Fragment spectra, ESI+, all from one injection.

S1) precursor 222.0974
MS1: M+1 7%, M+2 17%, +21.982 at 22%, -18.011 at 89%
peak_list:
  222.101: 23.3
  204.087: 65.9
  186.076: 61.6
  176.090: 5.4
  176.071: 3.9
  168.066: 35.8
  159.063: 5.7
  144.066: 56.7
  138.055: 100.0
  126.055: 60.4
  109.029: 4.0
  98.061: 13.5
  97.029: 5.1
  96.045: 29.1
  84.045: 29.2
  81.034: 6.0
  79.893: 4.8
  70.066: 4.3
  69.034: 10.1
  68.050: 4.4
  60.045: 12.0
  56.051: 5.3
Putatively N-acetylglucosamine (C8H15NO6, [M+H]+): C1(N=C(C)O)C(O)OC(CO)C(O)C1O Alternative with the same formula: N-Acetyl-D-Mannosamine (CC(O)=NC(C=O)C(O)C(O)C(O)CO). Class: Organic oxygen compounds / Organooxygen compounds. RT 8.4 min.
Assigned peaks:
- m/z 204.087 C8H14NO5+ loss of H2O
- m/z 186.076 C8H12NO4+ loss of 2 H2O
- m/z 168.066 C8H10NO3+ loss of 3 H2O
- m/z 144.066 C6H10NO3+ loss of C2H6O3
- m/z 138.055 C7H8NO2+ loss of CH8O4
- m/z 126.055 C6H8NO2+ loss of C2H8O4
- m/z 109.029 C6H5O2+ loss of C2H11NO4
- m/z 98.061 C5H8NO+ loss of C3H8O5
- m/z 97.029 C5H5O2+ loss of C3H11NO4
- m/z 96.045 C5H6NO+ loss of C3H10O5
- m/z 84.045 C4H6NO+ loss of C4H10O5
- m/z 81.034 C5H5O+ loss of C3H11NO5
- m/z 70.066 C4H8N+ loss of C4H8O6
- m/z 69.034 C4H5O+ loss of C4H11NO5
- m/z 68.050 C4H6N+ loss of C4H10O6
- m/z 60.045 C2H6NO+ loss of C6H10O5
- m/z 56.051 C3H6N+ loss of C5H10O6

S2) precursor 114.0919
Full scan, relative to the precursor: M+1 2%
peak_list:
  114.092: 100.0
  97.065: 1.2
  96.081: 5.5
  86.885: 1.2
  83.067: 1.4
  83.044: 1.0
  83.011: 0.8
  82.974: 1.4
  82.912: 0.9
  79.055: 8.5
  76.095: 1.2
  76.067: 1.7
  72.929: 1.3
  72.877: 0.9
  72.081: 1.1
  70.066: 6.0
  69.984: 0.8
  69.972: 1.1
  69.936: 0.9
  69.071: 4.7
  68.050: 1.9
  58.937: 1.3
Ion formula C6H12NO+; adduct and structure open. Possibly formed in the source. (p = 0.90). RT 12.3 min.
Assigned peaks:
- m/z 114.092 precursor
- m/z 97.065 C6H9O+ loss of NH3
- m/z 96.081 C6H10N+ loss of H2O
- m/z 79.055 C6H7+ loss of H2O + NH3
- m/z 72.081 C4H10N+ loss of C2H2O
- m/z 70.066 C4H8N+ loss of C2H4O
- m/z 69.071 C5H9+ loss of CH3NO
- m/z 68.050 C4H6N+ loss of C2H6O

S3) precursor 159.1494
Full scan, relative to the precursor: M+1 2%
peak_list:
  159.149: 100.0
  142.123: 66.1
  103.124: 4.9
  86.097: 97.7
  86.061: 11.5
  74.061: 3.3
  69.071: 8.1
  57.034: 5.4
[M+H]+ of C3:0 Cadaverine (C8H18N2O); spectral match. CCC(=O)NCCCCCN. RT 14.4 min.
Assigned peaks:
- m/z 159.149 precursor
- m/z 142.123 C8H16NO+ loss of NH3
- m/z 103.124 C5H15N2+ (*NCCCCCN)
- m/z 86.097 C5H12N+ (*CCCCCN)
- m/z 86.061 C4H8NO+ (*CNC(=O)CC)
- m/z 74.061 C3H8NO+ loss of C5H11N
- m/z 69.071 C5H9+ loss of C3H10N2O
- m/z 57.034 C3H5O+ loss of C5H14N2

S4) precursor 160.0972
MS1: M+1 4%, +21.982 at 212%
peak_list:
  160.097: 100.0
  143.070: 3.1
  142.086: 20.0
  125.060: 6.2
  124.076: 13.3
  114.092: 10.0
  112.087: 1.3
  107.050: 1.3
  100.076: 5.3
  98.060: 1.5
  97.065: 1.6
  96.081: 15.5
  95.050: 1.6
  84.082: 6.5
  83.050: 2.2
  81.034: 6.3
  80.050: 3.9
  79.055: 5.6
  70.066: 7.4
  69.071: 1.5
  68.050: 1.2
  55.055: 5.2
Ion formula C7H14NO3+; adduct and structure open. (p = 0.95). RT 9.5 min.
Possible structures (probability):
- 0.07 5-amino-6-methylcyclohexane-1,2,3,4-tetrol, CC1C(N)C(O)C(O)C(O)C1O as [M+H-H2O]+
- 0.03 4-amino-2,3-dihydroxycycloheptan-1-one, NC1CCCC(=O)C(O)C1O as [M+H]+
- 0.90 other
Assigned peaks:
- m/z 160.097 precursor
- m/z 143.070 C7H11O3+ loss of NH3
- m/z 142.086 C7H12NO2+ loss of H2O
- m/z 125.060 C7H9O2+ loss of H2O + NH3
- m/z 124.076 C7H10NO+ loss of 2 H2O
- m/z 114.092 C6H12NO+ loss of CH2O2
- m/z 107.050 C7H7O+ loss of 2 H2O + NH3
- m/z 100.076 C5H10NO+ loss of C2H4O2
- m/z 98.060 C5H8NO+ loss of C2H6O2
- m/z 97.065 C6H9O+ loss of CH5NO2
- m/z 96.081 C6H10N+ loss of CH2O2 + H2O
- m/z 95.050 C6H7O+ loss of CH7NO2
- m/z 84.082 C5H10N+ loss of C2H4O3
- m/z 83.050 C5H7O+ loss of C2H7NO2
- m/z 81.034 C5H5O+ loss of C2H9NO2
- m/z 80.050 C5H6N+ loss of C2H8O3
- m/z 79.055 C6H7+ loss of CH7NO3
- m/z 70.066 C4H8N+ loss of C3H6O3
- m/z 69.071 C5H9+ loss of C2H5NO3
- m/z 68.050 C4H6N+ loss of C3H8O3
- m/z 55.055 C4H7+ loss of C3H7NO3

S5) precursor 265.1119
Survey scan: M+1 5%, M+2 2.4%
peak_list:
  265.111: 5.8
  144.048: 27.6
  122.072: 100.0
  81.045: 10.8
Ion formula C12H17N4OS+; adduct and structure open. Class: Diazines. (p = 1.00). RT 16.2 min.
Assigned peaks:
- m/z 265.111 precursor
- m/z 144.048 C6H10NOS+ loss of C6H7N3
- m/z 122.072 C6H8N3+ loss of C6H9NOS
- m/z 81.045 C4H5N2+ loss of C8H12N2OS

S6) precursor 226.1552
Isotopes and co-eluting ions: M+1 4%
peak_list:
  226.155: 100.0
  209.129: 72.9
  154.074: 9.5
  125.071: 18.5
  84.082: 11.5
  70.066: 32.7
Ion C11H20N3O2+, likely [M+H]+ of C11H19N3O2; structure open. Class: Carboxylic acids and derivatives. (p = 0.83). RT 15.4 min.
Possible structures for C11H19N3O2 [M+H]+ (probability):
- 0.30 NCCCCC1NC(=O)C2CCCN2C1=O
- 0.70 other
Assigned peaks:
- m/z 226.155 precursor
- m/z 209.129 C11H17N2O2+ loss of NH3
- m/z 154.074 C7H10N2O2+•
- m/z 125.071 C6H9N2O+ loss of C5H11NO
- m/z 84.082 C5H10N+ loss of C6H10N2O2
- m/z 70.066 C4H8N+ loss of C7H12N2O2

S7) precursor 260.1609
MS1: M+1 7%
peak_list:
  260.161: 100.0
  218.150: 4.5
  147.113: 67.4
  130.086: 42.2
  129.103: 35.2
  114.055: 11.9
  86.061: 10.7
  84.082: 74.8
Ion C11H22N3O4+, likely [M+H]+ of C11H21N3O4; structure open. Class: Carboxylic acids and derivatives. (p = 0.99). RT 10.6 min.
Possible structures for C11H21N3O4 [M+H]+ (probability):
- 0.16 CC(=O)NC(C)C(=O)NC(CCCCN)C(=O)O (in silico)
- 0.84 other
Assigned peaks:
- m/z 260.161 precursor
- m/z 218.150 C9H20N3O3+ loss of C2H2O
- m/z 147.113 C6H15N2O2+ loss of C5H7NO2
- m/z 130.086 C6H12NO2+ loss of C5H10N2O2
- m/z 129.103 C6H13N2O+ loss of C5H9NO3
- m/z 114.055 C5H8NO2+ loss of C6H14N2O2
- m/z 86.061 C4H8NO+ loss of C7H14N2O3
- m/z 84.082 C5H10N+ loss of C6H12N2O4

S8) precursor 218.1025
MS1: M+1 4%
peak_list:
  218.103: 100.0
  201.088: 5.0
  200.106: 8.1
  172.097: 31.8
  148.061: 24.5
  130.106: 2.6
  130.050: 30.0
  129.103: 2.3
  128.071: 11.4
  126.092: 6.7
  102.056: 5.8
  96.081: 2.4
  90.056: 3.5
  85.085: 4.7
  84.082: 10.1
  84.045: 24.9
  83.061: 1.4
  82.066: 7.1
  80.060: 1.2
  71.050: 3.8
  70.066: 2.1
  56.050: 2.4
Ion C9H16NO5+, likely [M+H]+ of C9H15NO5; structure open. (p = 0.91). RT 9.1 min.
Possible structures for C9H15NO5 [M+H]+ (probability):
- 0.10 2-(butanoylamino)pentanedioic acid, CCCC(=O)NC(CCC(=O)O)C(=O)O
- 0.90 other
Assigned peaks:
- m/z 218.103 precursor
- m/z 172.097 C8H14NO3+ loss of CH2O2
- m/z 148.061 C5H10NO4+ loss of C4H6O
- m/z 130.050 C5H8NO3+ loss of C4H8O2
- m/z 128.071 C6H10NO2+ loss of C3H6O3
- m/z 126.092 C7H12NO+ loss of C2H4O4
- m/z 102.056 C4H8NO2+ loss of C5H8O3
- m/z 96.081 C6H10N+ loss of C3H6O5
- m/z 90.056 C3H8NO2+ loss of C6H8O3
- m/z 84.082 C5H10N+ loss of C4H6O5
- m/z 84.045 C4H6NO+ loss of C5H10O4
- m/z 82.066 C5H8N+ loss of C4H8O5
- m/z 71.050 C4H7O+ loss of C5H9NO4
- m/z 56.050 C3H6N+ loss of C6H10O5

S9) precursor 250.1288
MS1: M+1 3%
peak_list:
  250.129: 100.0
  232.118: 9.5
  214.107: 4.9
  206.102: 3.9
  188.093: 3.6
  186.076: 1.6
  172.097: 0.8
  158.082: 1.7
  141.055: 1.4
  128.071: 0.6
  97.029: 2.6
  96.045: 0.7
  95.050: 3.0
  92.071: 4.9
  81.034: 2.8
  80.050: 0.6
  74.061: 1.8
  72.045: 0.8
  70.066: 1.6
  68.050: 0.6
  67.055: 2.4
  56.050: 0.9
Ion formula C10H20NO6+; adduct and structure open. Class: Organooxygen compounds. (p = 0.99). RT 10.4 min.
Possible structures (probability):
- 0.30 voglibose, OCC(CO)NC1CC(O)(CO)C(O)C(O)C1O as [M+H-H2O]+
- 0.11 OCC1=CC(NC(CO)CO)C(O)C(O)C1O as [M+H]+
- 0.03 OCC(O)CNC1CC(O)(CO)C(O)C(O)C1O as [M+H-H2O]+ (in silico)
- 0.56 other
Assigned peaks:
- m/z 250.129 precursor
- m/z 232.118 C10H18NO5+ loss of H2O
- m/z 214.107 C10H16NO4+ loss of 2 H2O
- m/z 206.102 C8H16NO5+ loss of C2H4O
- m/z 188.093 C8H14NO4+ loss of C2H6O2
- m/z 186.076 C8H12NO4+ loss of C2H8O2
- m/z 172.097 C8H14NO3+ loss of C2H6O3
- m/z 158.082 C7H12NO3+ loss of C3H8O3
- m/z 141.055 C7H9O3+ loss of C3H11NO3
- m/z 128.071 C6H10NO2+ loss of C4H10O4
- m/z 97.029 C5H5O2+ loss of C5H15NO4
- m/z 96.045 C5H6NO+ loss of C5H14O5
- m/z 95.050 C6H7O+ loss of C4H13NO5
- m/z 92.071 C3H10NO2+ loss of C7H10O4
- m/z 81.034 C5H5O+ loss of C5H15NO5
- m/z 80.050 C5H6N+ loss of C5H14O6
- m/z 74.061 C3H8NO+ loss of C7H12O5
- m/z 72.045 C3H6NO+ loss of C7H14O5
- m/z 70.066 C4H8N+ loss of C6H12O6
- m/z 68.050 C4H6N+ loss of C6H14O6
- m/z 67.055 C5H7+ loss of C5H13NO6
- m/z 56.050 C3H6N+ loss of C7H14O6

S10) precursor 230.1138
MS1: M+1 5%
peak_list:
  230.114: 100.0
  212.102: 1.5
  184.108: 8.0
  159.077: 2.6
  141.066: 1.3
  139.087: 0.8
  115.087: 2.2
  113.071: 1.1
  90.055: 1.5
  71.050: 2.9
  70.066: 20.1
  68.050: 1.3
Ion formula C9H16N3O4+; adduct and structure open. Class: Carboxylic acids and derivatives. (p = 0.99). RT 8.6 min.
Assigned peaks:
- m/z 230.114 precursor
- m/z 184.108 C8H14N3O2+ loss of CH2O2
- m/z 159.077 C6H11N2O3+ loss of C3H5NO
- m/z 141.066 C6H9N2O2+ loss of C3H7NO2
- m/z 139.087 C7H11N2O+ loss of C2H5NO3
- m/z 115.087 C5H11N2O+ loss of C4H5NO3
- m/z 113.071 C5H9N2O+ loss of C4H7NO3
- m/z 90.055 C3H8NO2+ loss of C6H8N2O2
- m/z 71.050 C4H7O+ loss of C5H9N3O3
- m/z 70.066 C4H8N+ loss of C5H8N2O4
- m/z 68.050 C4H6N+ loss of C5H10N2O4

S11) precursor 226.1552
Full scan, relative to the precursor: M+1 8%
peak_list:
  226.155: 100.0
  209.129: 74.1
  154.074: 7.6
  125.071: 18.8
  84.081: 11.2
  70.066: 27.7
Ion C11H20N3O2+, likely [M+H]+ of C11H19N3O2; structure open. Class: Carboxylic acids and derivatives. (p = 0.83). RT 15.7 min.
Possible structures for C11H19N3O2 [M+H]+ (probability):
- 0.30 NCCCCC1NC(=O)C2CCCN2C1=O
- 0.70 other
Assigned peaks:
- m/z 226.155 precursor
- m/z 209.129 C11H17N2O2+ loss of NH3
- m/z 154.074 C7H10N2O2+•
- m/z 125.071 C6H9N2O+ loss of C5H11NO
- m/z 84.081 C5H10N+ loss of C6H10N2O2
- m/z 70.066 C4H8N+ loss of C7H12N2O2

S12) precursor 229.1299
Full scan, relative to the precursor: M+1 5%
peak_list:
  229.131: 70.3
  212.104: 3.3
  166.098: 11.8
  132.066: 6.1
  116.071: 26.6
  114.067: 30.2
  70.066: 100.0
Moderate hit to N(delta)-(5-Methyl-4-oxo-2-imidazolin-2-yl)ornithine, CC1N=C(NCCCC(N)C(=O)O)NC1=O; C9H16N4O3 as [M+H]+. The formula is firmer than the structure. Alternative with the same formula: Cc1[nH]c(NCCCC(N)C(=O)O)nc1O. Class: Organic acids and derivatives / Carboxylic acids and derivatives. RT 11.5 min.
Assigned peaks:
- m/z 229.131 precursor
- m/z 212.104 C9H14N3O3+ loss of NH3
- m/z 166.098 C8H12N3O+ loss of CH5NO2
- m/z 116.071 C5H10NO2+ loss of C4H7N3O
- m/z 114.067 C4H8N3O+ loss of C5H9NO2
- m/z 70.066 C4H8N+ loss of C5H9N3O3

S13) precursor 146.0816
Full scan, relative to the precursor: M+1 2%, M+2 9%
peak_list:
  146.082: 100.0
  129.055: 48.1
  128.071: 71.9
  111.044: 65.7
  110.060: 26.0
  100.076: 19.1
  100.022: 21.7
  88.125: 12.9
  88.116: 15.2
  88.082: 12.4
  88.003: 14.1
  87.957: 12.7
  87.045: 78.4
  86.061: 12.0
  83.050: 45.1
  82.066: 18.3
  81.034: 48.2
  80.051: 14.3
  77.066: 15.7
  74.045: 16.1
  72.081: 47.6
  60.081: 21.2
Ion formula C6H12NO3+; adduct and structure open. (p = 0.96). RT 12.6 min.
Possible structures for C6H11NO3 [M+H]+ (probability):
- 0.25 6-aminocyclohex-4-ene-1,2,3-triol, NC1C=CC(O)C(O)C1O
- 0.75 other
Assigned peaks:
- m/z 146.082 precursor
- m/z 129.055 C6H9O3+ loss of NH3
- m/z 128.071 C6H10NO2+ loss of H2O
- m/z 111.044 C6H7O2+ loss of H2O + NH3
- m/z 110.060 C6H8NO+ loss of 2 H2O
- m/z 100.076 C5H10NO+ loss of CH2O2
- m/z 88.003 C2H2NO3+ loss of C4H10
- m/z 87.045 C4H7O2+ loss of C2H5NO
- m/z 86.061 C4H8NO+ loss of C2H4O2
- m/z 83.050 C5H7O+ loss of CH5NO2
- m/z 82.066 C5H8N+ loss of CH2O2 + H2O
- m/z 81.034 C5H5O+ loss of CH7NO2
- m/z 80.051 C5H6N+ loss of CH6O3
- m/z 72.081 C4H10N+ loss of C2H2O3
- m/z 60.081 C3H10N+ loss of C3H2O3

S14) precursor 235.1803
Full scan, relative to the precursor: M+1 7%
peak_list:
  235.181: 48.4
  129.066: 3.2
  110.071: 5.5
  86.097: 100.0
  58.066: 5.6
Ion C14H23N2O+, likely [M+H]+ of C14H22N2O; structure open. (p = 0.99). RT 8.5 min.
Assigned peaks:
- m/z 235.181 precursor
- m/z 86.097 C5H12N+ loss of C9H11NO
- m/z 58.066 C3H8N+ loss of C11H15NO

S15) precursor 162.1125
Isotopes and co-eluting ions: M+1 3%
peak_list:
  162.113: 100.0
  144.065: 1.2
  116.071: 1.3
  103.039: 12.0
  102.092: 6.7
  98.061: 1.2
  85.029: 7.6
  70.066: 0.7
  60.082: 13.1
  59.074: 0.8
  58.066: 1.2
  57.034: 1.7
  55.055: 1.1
Ion formula C7H16NO3+; adduct and structure open. Class: Organonitrogen compounds. (p = 1.00). RT 9.8 min.
Assigned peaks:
- m/z 162.113 precursor
- m/z 116.071 C5H10NO2+ loss of C2H6O
- m/z 103.039 C4H7O3+ loss of C3H9N
- m/z 102.092 C5H12NO+ loss of C2H4O2
- m/z 98.061 C5H8NO+ loss of C2H8O2
- m/z 85.029 C4H5O2+ loss of C3H11NO
- m/z 70.066 C4H8N+ loss of C3H8O3
- m/z 60.082 C3H10N+ loss of C4H6O3
- m/z 58.066 C3H8N+ loss of C4H8O3
- m/z 57.034 C3H5O+ loss of C4H11NO2
- m/z 55.055 C4H7+ loss of C3H9NO3

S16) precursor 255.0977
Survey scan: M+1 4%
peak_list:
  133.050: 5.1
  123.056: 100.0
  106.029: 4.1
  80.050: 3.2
Best structure, with high confidence: Nicotinamide riboside, NC(=O)c1ccc[n+](C2OC(CO)C(O)C2O)c1 (C11H15N2O5, [M]+). Class: Organooxygen compounds. (p = 0.94). RT 18.8 min.
Possible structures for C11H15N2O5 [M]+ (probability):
- 0.94 Nicotinamide riboside, NC(=O)c1ccc[n+](C2OC(CO)C(O)C2O)c1
- 0.06 other
Assigned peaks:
- m/z 133.050 C5H9O4+ (*C1OC(CO)C(O)C1O)
- m/z 123.056 C6H7N2O+ loss of C5H8O4
- m/z 106.029 C6H4NO+ loss of C5H11NO4

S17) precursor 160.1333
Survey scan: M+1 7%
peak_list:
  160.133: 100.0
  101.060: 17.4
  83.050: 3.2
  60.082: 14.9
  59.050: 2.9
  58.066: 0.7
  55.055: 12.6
Ion formula C8H18NO2+; adduct and structure open. (p = 1.00). RT 9.9 min.
Assigned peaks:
- m/z 160.133 precursor
- m/z 101.060 C5H9O2+ loss of C3H9N
- m/z 83.050 C5H7O+ loss of C3H11NO
- m/z 60.082 C3H10N+ loss of C5H8O2
- m/z 59.050 C3H7O+ loss of C5H11NO
- m/z 58.066 C3H8N+ loss of C5H10O2
- m/z 55.055 C4H7+ loss of C4H11NO2

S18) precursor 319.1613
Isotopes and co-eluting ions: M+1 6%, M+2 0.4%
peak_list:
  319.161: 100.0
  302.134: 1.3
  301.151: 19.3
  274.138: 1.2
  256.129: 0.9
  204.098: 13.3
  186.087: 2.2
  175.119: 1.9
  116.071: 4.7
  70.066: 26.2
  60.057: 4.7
Ion C12H23N4O6+, likely [M+H]+ of C12H22N4O6; structure open. Class: Carboxylic acids and derivatives. (p = 0.81). RT 18.0 min.
Possible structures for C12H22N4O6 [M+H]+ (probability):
- 0.12 Imidazolone A, NC(CCCN=C1NC(=O)C(CC(O)C(O)CO)N1)C(=O)O
- 0.10 NC1=NC(CC(O)C(O)CO)C(=O)N1CCCC(N)C(=O)O
- 0.03 NC(CCCN=C1NC(C(=O)O)CC(C(O)CO)N1)C(=O)O (in silico)
- 0.03 NC(CCCN=C1NCC(C(=O)C(O)C(O)CO)N1)C(=O)O (in silico)
- 0.72 other
Assigned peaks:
- m/z 319.161 precursor
- m/z 302.134 C12H20N3O6+ loss of NH3
- m/z 301.151 C12H21N4O5+ loss of H2O
- m/z 204.098 C7H14N3O4+ loss of C5H9NO2
- m/z 186.087 C7H12N3O3+ loss of C5H11NO3
- m/z 175.119 C6H15N4O2+ loss of C6H8O4
- m/z 116.071 C5H10NO2+
- m/z 70.066 C4H8N+

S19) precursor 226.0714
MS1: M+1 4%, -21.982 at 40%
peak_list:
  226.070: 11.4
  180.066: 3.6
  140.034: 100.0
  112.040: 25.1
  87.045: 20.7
Ion C10H12NO5+, likely [M+H]+ of C10H11NO5; structure open. Class: Pyridines and derivatives. (p = 0.98). RT 10.9 min.
Possible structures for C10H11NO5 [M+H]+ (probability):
- 0.14 O=C(O)CCCOC(=O)c1cccnc1O (in silico)
- 0.86 other
Assigned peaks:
- m/z 226.070 precursor
- m/z 140.034 C6H6NO3+ loss of C4H6O2
- m/z 112.040 C5H6NO2+ loss of C5H6O3
- m/z 87.045 C4H7O2+ loss of C6H5NO3

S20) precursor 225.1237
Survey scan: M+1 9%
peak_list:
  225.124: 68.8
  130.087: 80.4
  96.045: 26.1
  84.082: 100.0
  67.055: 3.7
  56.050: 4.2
Ion formula C11H17N2O3+; adduct and structure open. Class: Carboxylic acids and derivatives. (p = 1.00). RT 11.4 min.
Possible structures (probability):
- 0.30 2-amino-6-(3-hydroxypyridin-1-ium-1-yl)hexanoic acid, NC(CCCC[n+]1cccc(O)c1)C(=O)O as [M]+
- 0.04 NC(CCCCn1ccc(=O)cc1)C(=O)O as [M+H]+ (in silico)
- 0.66 other
Assigned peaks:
- m/z 225.124 precursor
- m/z 130.087 C6H12NO2+ loss of C5H5NO
- m/z 96.045 C5H6NO+ loss of C6H11NO2
- m/z 84.082 C5H10N+ loss of C6H7NO3
- m/z 56.050 C3H6N+ loss of C8H11NO3

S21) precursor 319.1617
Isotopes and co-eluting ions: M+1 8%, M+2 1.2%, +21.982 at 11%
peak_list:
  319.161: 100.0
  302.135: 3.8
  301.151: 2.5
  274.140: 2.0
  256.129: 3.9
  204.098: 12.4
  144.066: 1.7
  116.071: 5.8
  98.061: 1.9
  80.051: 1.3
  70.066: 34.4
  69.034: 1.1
Ion C12H23N4O6+, likely [M+H]+ of C12H22N4O6; structure open. Class: Carboxylic acids and derivatives. (p = 0.81). RT 13.8 min.
Possible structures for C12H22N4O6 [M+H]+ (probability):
- 0.11 Imidazolone A, NC(CCCN=C1NC(=O)C(CC(O)C(O)CO)N1)C(=O)O
- 0.10 NC1=NC(CC(O)C(O)CO)C(=O)N1CCCC(N)C(=O)O
- 0.03 NC(CCCN=C1NC(C(=O)O)CC(C(O)CO)N1)C(=O)O (in silico)
- 0.03 NC(CCCN=C1NCC(C(=O)C(O)C(O)CO)N1)C(=O)O (in silico)
- 0.73 other
Assigned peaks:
- m/z 319.161 precursor
- m/z 302.135 C12H20N3O6+ loss of NH3
- m/z 301.151 C12H21N4O5+ loss of H2O
- m/z 274.140 C11H20N3O5+ loss of CH3NO
- m/z 256.129 C11H18N3O4+ loss of CH5NO2
- m/z 204.098 C7H14N3O4+ loss of C5H9NO2
- m/z 144.066 C6H10NO3+ loss of C6H13N3O3
- m/z 116.071 C5H10NO2+
- m/z 98.061 C5H8NO+
- m/z 70.066 C4H8N+

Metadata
Organism: Homo sapiens
Instrument: Thermo Q Exactive HF hybrid Orbitrap
Preparation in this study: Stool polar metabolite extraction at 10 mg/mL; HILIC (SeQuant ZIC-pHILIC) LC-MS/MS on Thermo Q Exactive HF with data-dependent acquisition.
Time: infancy
Material: feces
Clinical group: not peanut allergic (tolerant)
This injection: chromatography: HILIC; SeQuant ZIC-pHILIC (150 x 2.1 mm,5um); allergic infant: Tolerant infant
Study: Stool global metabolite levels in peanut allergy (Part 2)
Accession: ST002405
